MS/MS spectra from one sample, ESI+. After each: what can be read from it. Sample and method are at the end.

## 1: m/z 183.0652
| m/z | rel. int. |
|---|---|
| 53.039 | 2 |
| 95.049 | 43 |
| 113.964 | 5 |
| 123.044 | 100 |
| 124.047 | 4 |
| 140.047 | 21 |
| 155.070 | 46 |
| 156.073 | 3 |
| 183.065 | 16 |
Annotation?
[M+H]+ of Syringaldehyde (C9H10O4); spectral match. COc1cc(C=O)cc(OC)c1O. Compound class: Phenols. Eluted at 169 s.

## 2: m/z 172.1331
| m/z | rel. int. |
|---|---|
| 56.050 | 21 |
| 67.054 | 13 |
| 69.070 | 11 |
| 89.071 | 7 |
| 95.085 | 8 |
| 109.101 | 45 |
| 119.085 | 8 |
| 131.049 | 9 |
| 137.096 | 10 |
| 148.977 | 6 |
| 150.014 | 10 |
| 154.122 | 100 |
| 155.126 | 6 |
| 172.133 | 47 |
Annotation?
The ion is C9H18NO2+. (p = 1.00). Eluted at 169 s.

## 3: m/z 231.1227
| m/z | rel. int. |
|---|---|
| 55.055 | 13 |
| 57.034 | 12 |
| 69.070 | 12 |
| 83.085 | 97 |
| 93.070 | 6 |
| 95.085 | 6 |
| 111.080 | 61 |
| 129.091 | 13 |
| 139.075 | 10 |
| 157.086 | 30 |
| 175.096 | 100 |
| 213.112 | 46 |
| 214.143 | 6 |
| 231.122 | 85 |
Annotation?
The ion is C11H19O5+. (p = 1.00). Eluted at 169 s.

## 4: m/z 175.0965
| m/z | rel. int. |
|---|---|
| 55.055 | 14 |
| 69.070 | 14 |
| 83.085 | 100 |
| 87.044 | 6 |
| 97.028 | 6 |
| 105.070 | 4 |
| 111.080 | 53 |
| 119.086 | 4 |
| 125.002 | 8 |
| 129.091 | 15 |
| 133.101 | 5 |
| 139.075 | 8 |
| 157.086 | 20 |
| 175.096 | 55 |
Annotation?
The ion is C8H15O4+. Class: Fatty Acyls. (p = 1.00). Eluted at 170 s.

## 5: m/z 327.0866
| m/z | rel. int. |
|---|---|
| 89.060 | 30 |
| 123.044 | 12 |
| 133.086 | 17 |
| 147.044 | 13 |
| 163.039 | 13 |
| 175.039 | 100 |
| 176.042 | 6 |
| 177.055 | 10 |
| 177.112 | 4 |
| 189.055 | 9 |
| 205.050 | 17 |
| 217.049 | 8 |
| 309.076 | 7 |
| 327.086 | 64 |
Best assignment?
The ion is C18H15O6+. Class: Flavonoids. (p = 1.00). Eluted at 171 s.

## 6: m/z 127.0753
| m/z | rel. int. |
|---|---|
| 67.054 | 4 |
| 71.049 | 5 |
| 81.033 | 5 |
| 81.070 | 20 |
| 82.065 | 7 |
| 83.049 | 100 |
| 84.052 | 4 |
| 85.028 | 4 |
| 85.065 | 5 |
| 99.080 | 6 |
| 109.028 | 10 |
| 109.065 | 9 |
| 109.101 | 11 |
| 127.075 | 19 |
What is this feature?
The ion is C7H11O2+. (p = 1.00). Eluted at 171 s.

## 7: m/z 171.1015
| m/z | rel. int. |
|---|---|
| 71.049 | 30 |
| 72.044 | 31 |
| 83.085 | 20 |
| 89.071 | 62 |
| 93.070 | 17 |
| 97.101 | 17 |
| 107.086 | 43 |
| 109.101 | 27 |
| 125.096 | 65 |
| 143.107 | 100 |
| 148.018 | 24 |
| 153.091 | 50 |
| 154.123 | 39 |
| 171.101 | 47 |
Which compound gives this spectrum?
The ion is C9H15O3+. (p = 1.00). Eluted at 173 s.

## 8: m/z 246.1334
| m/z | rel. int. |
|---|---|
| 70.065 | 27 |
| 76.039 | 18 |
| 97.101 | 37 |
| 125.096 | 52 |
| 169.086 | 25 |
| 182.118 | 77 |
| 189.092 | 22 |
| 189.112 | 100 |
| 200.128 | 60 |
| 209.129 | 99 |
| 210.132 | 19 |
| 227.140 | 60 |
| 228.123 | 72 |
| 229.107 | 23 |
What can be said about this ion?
Ion C11H20NO5+, likely [M+H]+ of C11H19NO5; structure open. Class: Carboxylic acids and derivatives. (p = 0.98). Eluted at 173 s.
Candidates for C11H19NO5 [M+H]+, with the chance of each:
9-(carboxymethylamino)-9-oxononanoic acid, O=C(O)CCCCCCCC(=O)NCC(=O)O (in silico), p=0.22
none of these, p=0.78

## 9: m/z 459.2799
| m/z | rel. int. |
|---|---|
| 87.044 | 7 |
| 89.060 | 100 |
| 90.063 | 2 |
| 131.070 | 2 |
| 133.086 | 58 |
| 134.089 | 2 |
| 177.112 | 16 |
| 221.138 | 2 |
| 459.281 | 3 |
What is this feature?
Formula C20H42O11, ion [M+H]+. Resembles decaethylene glycol (OCCOCCOCCOCCOCCOCCOCCOCCOCCOCCO) but not peak for peak; possibly an isomer. Compound class: Organic oxygen compounds > Organooxygen compounds. Eluted at 178 s.

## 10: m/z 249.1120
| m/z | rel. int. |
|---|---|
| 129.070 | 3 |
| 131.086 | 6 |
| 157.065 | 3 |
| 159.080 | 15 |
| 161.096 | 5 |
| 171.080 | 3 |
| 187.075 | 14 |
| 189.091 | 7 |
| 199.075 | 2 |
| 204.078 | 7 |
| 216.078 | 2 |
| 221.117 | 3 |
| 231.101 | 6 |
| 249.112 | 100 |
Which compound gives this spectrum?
The ion is C14H17O4+. (p = 1.00). Eluted at 179 s.

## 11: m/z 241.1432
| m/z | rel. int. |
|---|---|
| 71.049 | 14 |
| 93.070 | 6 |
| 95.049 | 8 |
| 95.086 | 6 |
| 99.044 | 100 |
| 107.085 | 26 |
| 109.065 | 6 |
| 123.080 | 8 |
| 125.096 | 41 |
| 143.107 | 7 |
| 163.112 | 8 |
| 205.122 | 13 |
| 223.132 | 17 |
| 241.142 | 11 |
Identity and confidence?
Ion C13H21O4+, likely [M+H]+ of C13H20O4; structure open. (p = 0.84). Eluted at 179 s.

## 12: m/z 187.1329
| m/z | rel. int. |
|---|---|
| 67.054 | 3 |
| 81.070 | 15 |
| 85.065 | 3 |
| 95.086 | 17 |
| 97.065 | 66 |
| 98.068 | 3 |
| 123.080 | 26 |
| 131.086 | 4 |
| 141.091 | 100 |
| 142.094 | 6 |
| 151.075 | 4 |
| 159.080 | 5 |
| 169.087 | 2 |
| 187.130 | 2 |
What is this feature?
The ion is C10H19O3+. (p = 1.00). Eluted at 179 s.

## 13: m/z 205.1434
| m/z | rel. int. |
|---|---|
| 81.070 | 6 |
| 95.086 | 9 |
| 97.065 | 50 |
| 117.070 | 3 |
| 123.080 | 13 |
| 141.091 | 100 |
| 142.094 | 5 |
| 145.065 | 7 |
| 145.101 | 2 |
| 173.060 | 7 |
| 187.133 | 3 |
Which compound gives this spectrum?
Ion C10H21O4+, likely [M+H]+ of C10H20O4; structure open. (p = 0.98). Eluted at 180 s.

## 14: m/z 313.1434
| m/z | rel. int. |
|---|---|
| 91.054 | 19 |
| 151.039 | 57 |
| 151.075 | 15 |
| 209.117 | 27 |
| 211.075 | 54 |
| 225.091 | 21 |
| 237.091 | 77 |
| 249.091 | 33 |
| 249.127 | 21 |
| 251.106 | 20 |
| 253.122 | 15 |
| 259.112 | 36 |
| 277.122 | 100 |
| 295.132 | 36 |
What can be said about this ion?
The ion is C19H21O4+. (p = 1.00). Eluted at 180 s.

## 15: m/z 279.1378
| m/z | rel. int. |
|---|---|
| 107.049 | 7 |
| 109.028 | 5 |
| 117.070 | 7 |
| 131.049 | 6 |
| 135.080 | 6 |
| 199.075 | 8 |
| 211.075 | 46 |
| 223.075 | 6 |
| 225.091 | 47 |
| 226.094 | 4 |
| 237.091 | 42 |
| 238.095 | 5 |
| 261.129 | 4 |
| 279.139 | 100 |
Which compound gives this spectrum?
The ion is C19H19O2+. (p = 0.99). Eluted at 181 s.

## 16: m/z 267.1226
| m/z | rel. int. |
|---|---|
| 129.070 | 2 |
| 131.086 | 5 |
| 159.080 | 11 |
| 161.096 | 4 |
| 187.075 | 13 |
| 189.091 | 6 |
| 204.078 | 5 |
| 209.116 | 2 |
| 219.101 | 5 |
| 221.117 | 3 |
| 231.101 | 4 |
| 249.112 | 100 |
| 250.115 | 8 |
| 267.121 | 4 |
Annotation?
Ion C14H19O5+, likely [M+H]+ of C14H18O5; structure open. (p = 0.95). Eluted at 181 s.

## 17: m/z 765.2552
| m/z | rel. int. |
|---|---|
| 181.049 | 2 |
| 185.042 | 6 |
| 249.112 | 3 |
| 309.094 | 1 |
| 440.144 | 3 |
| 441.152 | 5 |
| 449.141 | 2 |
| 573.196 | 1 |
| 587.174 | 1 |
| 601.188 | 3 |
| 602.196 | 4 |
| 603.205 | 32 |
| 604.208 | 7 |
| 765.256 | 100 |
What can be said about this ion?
C34H46O18, seen as [M+Na]+. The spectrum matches Eleutheroside E, COc1cc(C2OCC3C(c4cc(OC)c(OC5OC(CO)C(O)C(O)C5O)c(OC)c4)OCC23)cc(OC)c1OC1OC(CO)C(O)C(O)C1O (MSI level 2). Isomers are not excluded. Belongs to Lignan glycosides. Eluted at 182 s.

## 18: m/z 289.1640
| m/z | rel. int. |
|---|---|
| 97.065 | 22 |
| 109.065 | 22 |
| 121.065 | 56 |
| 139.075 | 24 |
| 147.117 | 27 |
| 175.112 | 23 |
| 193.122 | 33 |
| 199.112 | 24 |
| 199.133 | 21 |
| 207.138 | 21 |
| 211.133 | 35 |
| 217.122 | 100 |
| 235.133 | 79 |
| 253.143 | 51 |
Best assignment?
Ion C14H25O6+, likely [M+H]+ of C14H24O6; structure open. (p = 0.98). Eluted at 182 s.
Candidates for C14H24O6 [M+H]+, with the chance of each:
3,10-dihydroxy-4,9-dimethyldodec-6-enedioic acid, CC(CC=CCC(C)C(O)CC(=O)O)C(O)CC(=O)O, p=0.30
none of these, p=0.70

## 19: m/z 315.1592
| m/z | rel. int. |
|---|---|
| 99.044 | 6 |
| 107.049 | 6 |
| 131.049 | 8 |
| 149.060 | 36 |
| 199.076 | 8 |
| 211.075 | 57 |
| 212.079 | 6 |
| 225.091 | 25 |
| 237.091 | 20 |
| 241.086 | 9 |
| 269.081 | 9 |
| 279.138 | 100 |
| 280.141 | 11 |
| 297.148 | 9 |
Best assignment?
The ion is C19H23O4+. (p = 1.00). Eluted at 182 s.

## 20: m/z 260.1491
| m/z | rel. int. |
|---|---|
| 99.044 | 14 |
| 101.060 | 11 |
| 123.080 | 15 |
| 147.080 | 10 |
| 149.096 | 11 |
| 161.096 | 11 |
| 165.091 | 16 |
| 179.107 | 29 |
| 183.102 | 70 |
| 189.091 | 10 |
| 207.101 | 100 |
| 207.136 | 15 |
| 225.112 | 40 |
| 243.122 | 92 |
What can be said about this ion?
The ion is C12H22NO5+. (p = 1.00). Eluted at 183 s.

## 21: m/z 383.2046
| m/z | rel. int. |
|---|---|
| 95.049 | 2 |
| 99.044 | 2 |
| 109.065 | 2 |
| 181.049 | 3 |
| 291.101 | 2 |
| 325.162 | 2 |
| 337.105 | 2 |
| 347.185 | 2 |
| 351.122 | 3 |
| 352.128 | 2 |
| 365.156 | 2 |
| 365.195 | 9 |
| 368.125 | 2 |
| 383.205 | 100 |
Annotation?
Ion C18H32NaO7+, likely [M+Na]+ of C18H32O7; structure open. (p = 0.94). Eluted at 183 s.

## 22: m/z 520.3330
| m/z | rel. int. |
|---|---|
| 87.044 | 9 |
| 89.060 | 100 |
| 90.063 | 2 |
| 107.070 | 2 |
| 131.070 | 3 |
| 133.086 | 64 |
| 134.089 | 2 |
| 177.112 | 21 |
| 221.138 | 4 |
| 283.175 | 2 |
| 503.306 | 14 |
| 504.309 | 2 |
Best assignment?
undecaethylene glycol, C22H46O12, [M+NH4]+, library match (level 2). SMILES OCCOCCOCCOCCOCCOCCOCCOCCOCCOCCOCCO. Class: Organooxygen compounds. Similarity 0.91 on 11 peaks. Eluted at 184 s.

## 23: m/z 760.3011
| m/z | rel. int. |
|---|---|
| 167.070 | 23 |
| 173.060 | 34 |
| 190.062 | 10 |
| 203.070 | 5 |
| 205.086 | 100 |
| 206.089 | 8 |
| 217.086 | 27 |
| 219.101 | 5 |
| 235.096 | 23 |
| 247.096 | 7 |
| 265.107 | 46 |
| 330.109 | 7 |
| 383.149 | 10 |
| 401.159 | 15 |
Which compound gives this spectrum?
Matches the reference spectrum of Eleutheroside E. Formula C34H46O18, ion [M+NH4]+, structure OC1C(O)C(CO)OC(Oc2c(OC)cc(C3OCC4C(c5cc(OC)c(OC6OC(CO)C(O)C(O)C6O)c(OC)c5)OCC34)cc2OC)C1O. Isomers are not excluded. Class: Lignans, neolignans and related compounds / Lignan glycosides. Eluted at 184 s.

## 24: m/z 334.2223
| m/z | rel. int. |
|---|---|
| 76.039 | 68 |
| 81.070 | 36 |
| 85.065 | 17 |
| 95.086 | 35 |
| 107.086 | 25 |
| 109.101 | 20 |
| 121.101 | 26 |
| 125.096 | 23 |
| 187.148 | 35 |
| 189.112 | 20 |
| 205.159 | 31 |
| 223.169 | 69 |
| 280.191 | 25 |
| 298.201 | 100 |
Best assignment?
Ion C16H32NO6+, likely [M+H]+ of C16H31NO6; structure open. Class: Carboxylic acids and derivatives. (p = 0.96). Eluted at 185 s.
Candidates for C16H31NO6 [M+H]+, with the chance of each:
O=C(O)CNC(=O)CCCCCCCC(O)C(O)CCCCO (in silico), p=0.13
none of these, p=0.87

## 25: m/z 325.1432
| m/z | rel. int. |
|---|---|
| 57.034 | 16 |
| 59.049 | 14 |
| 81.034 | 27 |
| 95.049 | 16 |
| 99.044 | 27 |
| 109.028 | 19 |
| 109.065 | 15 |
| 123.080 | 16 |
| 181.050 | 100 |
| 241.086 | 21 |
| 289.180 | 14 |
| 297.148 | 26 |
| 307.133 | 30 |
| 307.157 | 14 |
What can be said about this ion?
The ion is C20H21O4+. (p = 0.99). Eluted at 185 s.

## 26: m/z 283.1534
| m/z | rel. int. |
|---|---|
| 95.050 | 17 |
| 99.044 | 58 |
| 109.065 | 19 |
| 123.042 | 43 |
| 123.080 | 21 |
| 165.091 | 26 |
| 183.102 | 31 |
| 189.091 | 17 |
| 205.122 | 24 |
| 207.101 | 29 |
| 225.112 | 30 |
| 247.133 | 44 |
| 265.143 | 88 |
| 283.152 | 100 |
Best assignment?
Unassigned. Eluted at 186 s.

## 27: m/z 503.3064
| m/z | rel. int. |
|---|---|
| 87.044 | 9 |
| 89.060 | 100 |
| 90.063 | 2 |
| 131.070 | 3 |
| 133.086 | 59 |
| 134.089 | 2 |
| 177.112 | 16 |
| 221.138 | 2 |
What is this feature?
[M+H]+ of undecaethylene glycol (C22H46O12); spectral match. OCCOCCOCCOCCOCCOCCOCCOCCOCCOCCOCCO. Belongs to Organic oxygen compounds / Organooxygen compounds. Eluted at 186 s.

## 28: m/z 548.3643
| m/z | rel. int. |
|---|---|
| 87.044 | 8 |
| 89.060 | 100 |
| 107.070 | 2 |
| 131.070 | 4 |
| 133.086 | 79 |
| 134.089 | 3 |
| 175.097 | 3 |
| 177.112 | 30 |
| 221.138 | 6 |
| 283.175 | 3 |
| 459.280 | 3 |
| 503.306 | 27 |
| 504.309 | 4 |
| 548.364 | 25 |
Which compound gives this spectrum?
Ion C24H54NO12+, likely [M+NH4]+ of C24H50O12; structure open. Class: Organooxygen compounds. (p = 0.94). Eluted at 186 s.
Candidates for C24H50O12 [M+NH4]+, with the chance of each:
CCOCCOCCOCCOCCOCCOCCOCCOCCOCCOCCOCCO (in silico), p=0.13
none of these, p=0.87

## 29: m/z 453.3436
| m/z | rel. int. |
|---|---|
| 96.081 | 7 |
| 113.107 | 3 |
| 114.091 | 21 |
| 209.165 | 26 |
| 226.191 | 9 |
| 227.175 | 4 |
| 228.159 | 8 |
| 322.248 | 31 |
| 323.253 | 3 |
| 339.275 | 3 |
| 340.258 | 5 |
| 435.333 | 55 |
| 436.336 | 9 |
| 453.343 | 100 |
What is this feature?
The ion is C24H45N4O4+. Class: Lactams. (p = 0.99). Eluted at 187 s.

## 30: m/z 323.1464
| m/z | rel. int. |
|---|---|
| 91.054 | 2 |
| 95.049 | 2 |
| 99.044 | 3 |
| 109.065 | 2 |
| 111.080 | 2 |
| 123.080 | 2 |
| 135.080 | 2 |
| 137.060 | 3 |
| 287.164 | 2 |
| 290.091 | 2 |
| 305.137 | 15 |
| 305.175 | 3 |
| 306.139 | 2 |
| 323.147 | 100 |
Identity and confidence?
Ion C15H24NaO6+, likely [M+Na]+ of C15H24O6; structure open. (p = 0.94). Eluted at 187 s.

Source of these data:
Source given for the study: built environment
Instrument: Q Exactive
Study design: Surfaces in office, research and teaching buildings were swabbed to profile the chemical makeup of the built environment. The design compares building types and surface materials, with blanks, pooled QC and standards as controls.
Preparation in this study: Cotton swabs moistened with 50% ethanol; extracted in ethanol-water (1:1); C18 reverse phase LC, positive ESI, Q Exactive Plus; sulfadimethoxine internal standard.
Extract: 50% ethanol
Material: metal surface swab
Setting: teaching building
Surface location: building_door_handle
Method: C18 positive ESI Q Exactive Plus
Title: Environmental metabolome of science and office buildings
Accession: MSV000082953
